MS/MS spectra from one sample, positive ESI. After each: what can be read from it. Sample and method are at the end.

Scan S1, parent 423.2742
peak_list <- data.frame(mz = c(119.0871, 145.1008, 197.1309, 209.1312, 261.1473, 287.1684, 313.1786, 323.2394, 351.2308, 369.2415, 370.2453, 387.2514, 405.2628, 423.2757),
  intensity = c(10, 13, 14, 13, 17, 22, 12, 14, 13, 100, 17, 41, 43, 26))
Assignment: Ion C24H39O6+, likely [M+H]+ of C24H38O6; structure open. Likely class: Steroids and steroid derivatives. Confidence 0.93. Observed at 230 s.
Peak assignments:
  423.2757: C24H39O6+ (precursor)
  405.2628: C24H37O5+ loss of H2O
  387.2514: C24H35O4+ loss of 2 H2O
  369.2415: C24H33O3+ loss of 3 H2O
  351.2308: C24H31O2+ loss of H8O4
  261.1473: C16H21O3+
  145.1008: C11H13+
Candidates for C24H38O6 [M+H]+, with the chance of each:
  CC(CCC(=O)O)C1CCC2C3C(O)CC4CC(O)CCC4(C)C3C(=O)C(O)C12C: 0.26
  CC(CCC(=O)O)C1CCC2C3C(O)CC4CC(O)CCC4(C)C3CC(=O)OC12C: 0.05
  something else: 0.69

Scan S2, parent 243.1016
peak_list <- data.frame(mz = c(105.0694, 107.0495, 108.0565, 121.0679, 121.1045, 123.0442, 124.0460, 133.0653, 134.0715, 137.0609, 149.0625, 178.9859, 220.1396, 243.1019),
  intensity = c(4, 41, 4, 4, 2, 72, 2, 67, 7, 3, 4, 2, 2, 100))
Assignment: Putatively Equol (C15H14O3, [M+H]+): Oc1ccc(C2COc3cc(O)ccc3C2)cc1. Compound class: Isoflavonoids. Observed at 239 s.
Peak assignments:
  243.1019: C15H15O3+ (precursor)
  133.0653: C9H9O+
  123.0442: C7H7O2+
  107.0495: C7H7O+ hydroxybenzyl
  105.0694: C8H9+

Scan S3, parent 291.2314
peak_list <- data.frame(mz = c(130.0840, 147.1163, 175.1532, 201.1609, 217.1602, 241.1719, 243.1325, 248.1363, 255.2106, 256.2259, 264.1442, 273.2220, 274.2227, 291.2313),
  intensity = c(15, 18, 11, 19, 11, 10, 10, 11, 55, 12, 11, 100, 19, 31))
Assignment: Composition C19H31O2+; not identified further. Confidence 1.00. Observed at 241 s.
Peak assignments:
  291.2313: C19H31O2+ (precursor)
  273.2220: C19H29O+ loss of H2O
  255.2106: C19H27+ loss of 2 H2O
  147.1163: C11H15+
Candidates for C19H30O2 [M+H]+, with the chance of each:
  androst-5-en-3beta,17beta-diol, CC12CCC(O)CC1=CCC1C2CCC2(C)C(O)CCC12: 0.35
  CC12CCC3C(CCC4CCCCC43C)C1C(O)CC2=O: 0.08
  CC12CCC(=O)C1CCC1C2CCC2(C)C(O)CCC12C: 0.06
  Dihydrotestosterone, CC12CCC3C(CCC4CC(=O)CCC43C)C1CCC2O: 0.06
  Androsterone, CC12CCC3C(CCC4CC(O)CCC43C)C1CCC2=O: 0.03
  something else: 0.42

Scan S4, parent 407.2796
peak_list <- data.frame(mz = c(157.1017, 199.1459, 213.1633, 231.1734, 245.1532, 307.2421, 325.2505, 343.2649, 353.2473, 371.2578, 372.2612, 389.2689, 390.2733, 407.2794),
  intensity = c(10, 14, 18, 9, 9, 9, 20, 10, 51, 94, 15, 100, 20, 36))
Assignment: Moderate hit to 3-alpha-7-beta-12-keto, CC(CCC(=O)O)C1CCC2C3C(O)CC4CC(O)CCC4(C)C3CC(=O)C12C; C24H38O5 as [M+H]+. The formula is firmer than the structure. (Steroids and steroid derivatives). Observed at 252 s.
Peak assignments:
  407.2794: C24H39O5+ (precursor)
  389.2689: C24H37O4+ loss of H2O
  371.2578: C24H35O3+ loss of 2 H2O
  353.2473: C24H33O2+ loss of 3 H2O
  307.2421: C23H31+
  245.1532: C16H21O2+
  231.1734: C16H23O+
  213.1633: C16H21+
  157.1017: C12H13+

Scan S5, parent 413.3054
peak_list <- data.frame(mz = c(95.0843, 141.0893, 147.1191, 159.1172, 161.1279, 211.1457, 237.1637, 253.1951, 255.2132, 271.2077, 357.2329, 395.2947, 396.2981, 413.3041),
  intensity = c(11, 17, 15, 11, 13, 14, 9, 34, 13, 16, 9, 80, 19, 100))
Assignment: Composition C27H41O3+; not identified further. Likely class: Steroids and steroid derivatives. Confidence 0.98. Observed at 252 s.
Peak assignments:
  413.3041: C27H41O3+ (precursor)
  395.2947: C27H39O2+ loss of H2O
  253.1951: C19H25+
  237.1637: C18H21+
  159.1172: C12H15+

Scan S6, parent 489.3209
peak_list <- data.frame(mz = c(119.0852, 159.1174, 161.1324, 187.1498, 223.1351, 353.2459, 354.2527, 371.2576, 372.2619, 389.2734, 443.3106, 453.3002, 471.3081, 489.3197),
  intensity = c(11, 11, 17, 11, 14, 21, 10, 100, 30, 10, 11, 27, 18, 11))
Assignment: Composition C29H45O6+; not identified further. Confidence 0.98. Observed at 253 s.
Peak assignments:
  489.3197: C29H45O6+ (precursor)
  453.3002: C29H41O4+ loss of 2 H2O
  371.2576: C24H35O3+
  353.2459: C24H33O2+
  161.1324: C12H17+
  159.1174: C12H15+
  119.0852: C9H11+

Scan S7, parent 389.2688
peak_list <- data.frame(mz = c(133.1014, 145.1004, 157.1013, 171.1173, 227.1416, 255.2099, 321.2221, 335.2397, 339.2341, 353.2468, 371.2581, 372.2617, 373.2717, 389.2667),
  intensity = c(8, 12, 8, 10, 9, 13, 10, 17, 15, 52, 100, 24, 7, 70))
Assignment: Composition C24H37O4+; not identified further. Likely class: Steroids and steroid derivatives. Possibly formed in the source. Confidence 1.00. Observed at 256 s.
Peak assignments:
  389.2667: C24H37O4+ (precursor)
  371.2581: C24H35O3+ loss of H2O
  353.2468: C24H33O2+ loss of 2 H2O
  321.2221: C23H29O+ loss of CH8O3
  255.2099: C19H27+
  171.1173: C13H15+
  157.1013: C12H13+
  145.1004: C11H13+
  133.1014: C10H13+

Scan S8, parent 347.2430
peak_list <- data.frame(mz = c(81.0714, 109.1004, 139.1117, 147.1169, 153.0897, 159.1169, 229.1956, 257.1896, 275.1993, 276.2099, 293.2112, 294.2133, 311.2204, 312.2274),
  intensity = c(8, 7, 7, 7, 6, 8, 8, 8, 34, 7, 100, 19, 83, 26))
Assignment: Ion C18H35O6+, likely [M+H]+ of C18H34O6; structure open. Likely class: Fatty Acyls. Confidence 0.96. Observed at 259 s.
Peak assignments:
  311.2204: C18H31O4+ loss of 2 H2O
  293.2112: C18H29O3+ loss of 3 H2O
  275.1993: C18H27O2+ loss of H8O4
  257.1896: C18H25O+ loss of H10O5
  229.1956: C17H25+
  159.1169: C12H15+
  147.1169: C11H15+
  139.1117: C9H15O+
  109.1004: C8H13+
Candidates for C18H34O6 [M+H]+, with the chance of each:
  Phloionic acid, O=C(O)CCCCCCCC(O)C(O)CCCCCCCC(=O)O: 0.46
  13-(2,3-dihydroxycyclopentyl)-6,7-dihydroxytridecanoic acid, O=C(O)CCCCC(O)C(O)CCCCCCC1CCC(O)C1O: 0.03
  something else: 0.51

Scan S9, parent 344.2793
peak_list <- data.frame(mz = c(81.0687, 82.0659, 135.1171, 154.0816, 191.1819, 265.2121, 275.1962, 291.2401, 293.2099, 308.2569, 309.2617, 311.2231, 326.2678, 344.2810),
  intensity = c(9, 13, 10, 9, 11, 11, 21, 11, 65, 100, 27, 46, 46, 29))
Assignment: Composition C19H38NO4+; not identified further. Confidence 0.98. Observed at 261 s.
Peak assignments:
  344.2810: C19H38NO4+ (precursor)
  326.2678: C19H36NO3+ loss of H2O
  308.2569: C19H34NO2+ loss of 2 H2O
  135.1171: C10H15+
  82.0659: C5H8N+

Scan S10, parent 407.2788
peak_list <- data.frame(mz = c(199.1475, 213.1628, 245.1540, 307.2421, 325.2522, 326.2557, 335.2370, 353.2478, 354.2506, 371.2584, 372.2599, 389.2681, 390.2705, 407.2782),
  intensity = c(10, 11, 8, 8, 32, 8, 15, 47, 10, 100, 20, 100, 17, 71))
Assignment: C24H38O5, [M+H]+: 3-alpha-7-beta-12-keto or an isomer (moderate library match). CC(CCC(=O)O)C1CCC2C3C(O)CC4CC(O)CCC4(C)C3CC(=O)C12C. Belongs to Lipids and lipid-like molecules / Steroids and steroid derivatives. Observed at 262 s.
Peak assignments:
  407.2782: C24H39O5+ (precursor)
  389.2681: C24H37O4+ loss of H2O
  371.2584: C24H35O3+ loss of 2 H2O
  353.2478: C24H33O2+ loss of 3 H2O
  335.2370: C24H31O+ loss of H8O4
  325.2522: C23H33O+ loss of CH6O4
  307.2421: C23H31+
  245.1540: C16H21O2+
  213.1628: C16H21+
  199.1475: C15H19+

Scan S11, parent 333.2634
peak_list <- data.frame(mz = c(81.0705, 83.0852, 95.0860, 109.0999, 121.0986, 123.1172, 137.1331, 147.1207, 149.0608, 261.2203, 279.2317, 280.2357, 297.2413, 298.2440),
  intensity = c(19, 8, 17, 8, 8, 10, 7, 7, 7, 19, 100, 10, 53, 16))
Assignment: Ion C18H37O5+, likely [M+H]+ of C18H36O5; structure open. Likely class: Fatty Acyls. Confidence 0.97. Observed at 266 s.
Peak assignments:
  297.2413: C18H33O3+ loss of 2 H2O
  279.2317: C18H31O2+ loss of 3 H2O
  261.2203: C18H29O+ loss of H8O4
  137.1331: C10H17+
  123.1172: C9H15+
  95.0860: C7H11+
  83.0852: C6H11+
  81.0705: C6H9+

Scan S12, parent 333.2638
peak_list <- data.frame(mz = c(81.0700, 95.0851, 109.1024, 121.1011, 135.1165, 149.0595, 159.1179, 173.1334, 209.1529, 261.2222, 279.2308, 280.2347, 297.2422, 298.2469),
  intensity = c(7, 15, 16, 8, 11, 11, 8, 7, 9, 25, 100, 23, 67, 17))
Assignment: Ion C18H37O5+, likely [M+H]+ of C18H36O5; structure open. Likely class: Fatty Acyls. Confidence 0.96. Observed at 268 s.
Peak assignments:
  297.2422: C18H33O3+ loss of 2 H2O
  279.2308: C18H31O2+ loss of 3 H2O
  261.2222: C18H29O+ loss of H8O4
  135.1165: C10H15+
  121.1011: C9H13+
  95.0851: C7H11+
  81.0700: C6H9+

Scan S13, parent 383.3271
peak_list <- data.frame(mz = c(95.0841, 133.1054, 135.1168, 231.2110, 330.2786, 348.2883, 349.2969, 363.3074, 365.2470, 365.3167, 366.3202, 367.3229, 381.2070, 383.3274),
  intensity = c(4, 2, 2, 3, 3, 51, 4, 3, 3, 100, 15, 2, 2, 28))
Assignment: Ion C22H43N2O3+, likely [M+H]+ of C22H42N2O3; structure open. Confidence 0.95. Observed at 291 s.
Peak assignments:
  383.3274: C22H43N2O3+ (precursor)
  365.3167: C22H41N2O2+ loss of H2O
  348.2883: C22H38NO2+ loss of H2O + NH3

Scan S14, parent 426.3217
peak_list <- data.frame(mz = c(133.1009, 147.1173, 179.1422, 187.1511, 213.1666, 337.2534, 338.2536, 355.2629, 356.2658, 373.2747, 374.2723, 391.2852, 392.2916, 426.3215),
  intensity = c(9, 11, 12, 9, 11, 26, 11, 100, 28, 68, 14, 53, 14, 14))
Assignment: Level 3: C24H40O5 | [M+NH4]+ | cholic acid or isomer | CC(CCC(=O)O)C1CCC2C3C(O)CC4CC(O)CCC4(C)C3CC(O)C12C. Belongs to Steroids and steroid derivatives. Observed at 296 s.
Peak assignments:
  426.3215: C24H44NO5+ (precursor)
  391.2852: C24H39O4+ loss of H2O + NH3
  373.2747: C24H37O3+ loss of 2 H2O + NH3
  355.2629: C24H35O2+ loss of H9NO3
  337.2534: C24H33O+ loss of H11NO4
  147.1173: C11H15+
  133.1009: C10H13+

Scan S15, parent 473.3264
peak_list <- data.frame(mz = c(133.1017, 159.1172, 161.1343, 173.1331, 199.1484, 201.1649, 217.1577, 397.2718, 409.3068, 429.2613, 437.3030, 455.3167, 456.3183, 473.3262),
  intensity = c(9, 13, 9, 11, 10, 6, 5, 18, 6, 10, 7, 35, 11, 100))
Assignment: Composition C29H45O5+; not identified further. Confidence 1.00. Observed at 305 s.
Peak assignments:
  473.3262: C29H45O5+ (precursor)
  455.3167: C29H43O4+ loss of H2O
  437.3030: C29H41O3+ loss of 2 H2O
  397.2718: C26H37O3+ loss of C3H8O2
  217.1577: C15H21O+
  199.1484: C15H19+
  173.1331: C13H17+
  159.1172: C12H15+
  133.1017: C10H13+

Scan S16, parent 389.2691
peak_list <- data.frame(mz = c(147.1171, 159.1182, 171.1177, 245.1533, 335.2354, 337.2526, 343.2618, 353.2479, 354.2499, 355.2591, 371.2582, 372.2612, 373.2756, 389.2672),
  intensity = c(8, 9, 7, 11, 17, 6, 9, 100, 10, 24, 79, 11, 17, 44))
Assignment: Composition C24H37O4+; not identified further. Likely class: Steroids and steroid derivatives. Confidence 1.00. Observed at 306 s.
Peak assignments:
  389.2672: C24H37O4+ (precursor)
  371.2582: C24H35O3+ loss of H2O
  353.2479: C24H33O2+ loss of 2 H2O
  343.2618: C23H35O2+ loss of CH2O2
  335.2354: C24H31O+ loss of 3 H2O
  245.1533: C16H21O2+
  171.1177: C13H15+
  147.1171: C11H15+

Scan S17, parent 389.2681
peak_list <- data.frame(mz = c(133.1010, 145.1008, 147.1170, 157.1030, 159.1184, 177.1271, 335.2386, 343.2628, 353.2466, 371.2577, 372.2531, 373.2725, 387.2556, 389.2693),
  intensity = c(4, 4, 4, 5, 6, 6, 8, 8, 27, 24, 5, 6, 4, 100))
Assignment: Composition C24H37O4+; not identified further. Likely class: Steroids and steroid derivatives. Confidence 1.00. Observed at 310 s.
Peak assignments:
  389.2693: C24H37O4+ (precursor)
  371.2577: C24H35O3+ loss of H2O
  353.2466: C24H33O2+ loss of 2 H2O
  343.2628: C23H35O2+ loss of CH2O2
  177.1271: C12H17O+
  147.1170: C11H15+
  145.1008: C11H13+
  133.1010: C10H13+
Candidates, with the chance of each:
  3,12-Diketocholanic acid, CC(CCC(=O)O)C1CCC2C3CCC4CC(=O)CCC4(C)C3CC(=O)C12C as [M+H]+: 0.07
  9(11),(5beta)-Cholenic acid-3alpha-ol-12-one, CC(CCC(=O)O)C1CCC2C3CCC4CC(O)CCC4(C)C3=CC(=O)C12C as [M+H]+: 0.07
  3beta-Hydroxy-11-oxo-5beta-chol-8-en-24-oic Acid, CC(CCC(=O)O)C1CCC2C3=C(C(=O)CC21C)C1(C)CCC(O)CC1CC3 as [M+H]+: 0.06
  CC(CCC(=O)O)C1CCC2C3C(=O)C(O)C4CC(O)CCC4(C)C3CCC12C as [M+H-H2O]+: 0.04
  something else: 0.76

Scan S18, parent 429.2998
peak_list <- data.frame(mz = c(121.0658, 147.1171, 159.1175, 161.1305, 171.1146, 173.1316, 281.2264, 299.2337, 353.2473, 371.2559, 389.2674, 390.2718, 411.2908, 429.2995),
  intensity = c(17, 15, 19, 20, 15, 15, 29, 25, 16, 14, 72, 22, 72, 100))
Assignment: Composition C27H41O4+; not identified further. Confidence 0.99. Observed at 311 s.
Peak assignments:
  429.2995: C27H41O4+ (precursor)
  411.2908: C27H39O3+ loss of H2O
  389.2674: C24H37O4+ loss of C3H4
  353.2473: C24H33O2+ loss of C3H8O2
  281.2264: C21H29+
  173.1316: C13H17+
  159.1175: C12H15+
  147.1171: C11H15+

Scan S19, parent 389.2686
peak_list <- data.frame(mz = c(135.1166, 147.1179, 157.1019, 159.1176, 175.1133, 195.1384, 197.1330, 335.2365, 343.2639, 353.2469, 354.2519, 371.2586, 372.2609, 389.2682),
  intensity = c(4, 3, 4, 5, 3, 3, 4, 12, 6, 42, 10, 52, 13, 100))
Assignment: Composition C24H37O4+; not identified further. Likely class: Steroids and steroid derivatives. Confidence 1.00. Observed at 312 s.
Peak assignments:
  389.2682: C24H37O4+ (precursor)
  371.2586: C24H35O3+ loss of H2O
  353.2469: C24H33O2+ loss of 2 H2O
  343.2639: C23H35O2+ loss of CH2O2
  335.2365: C24H31O+ loss of 3 H2O
  197.1330: C15H17+
  195.1384: C12H19O2+
  159.1176: C12H15+
  157.1019: C12H13+
  135.1166: C10H15+

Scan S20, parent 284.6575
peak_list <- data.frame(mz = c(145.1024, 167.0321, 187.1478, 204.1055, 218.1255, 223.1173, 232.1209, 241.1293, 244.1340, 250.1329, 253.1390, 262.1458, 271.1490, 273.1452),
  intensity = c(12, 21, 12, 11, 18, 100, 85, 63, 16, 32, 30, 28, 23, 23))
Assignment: Not annotated. Observed at 313 s.

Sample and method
Organism: Mus musculus
Mass spectrometer: Bruker impact HD (Q-TOF)
Preparation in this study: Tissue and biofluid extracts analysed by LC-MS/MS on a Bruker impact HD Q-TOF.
Time: embryonic day 17.5
Treatment: saline (vehicle control)
Data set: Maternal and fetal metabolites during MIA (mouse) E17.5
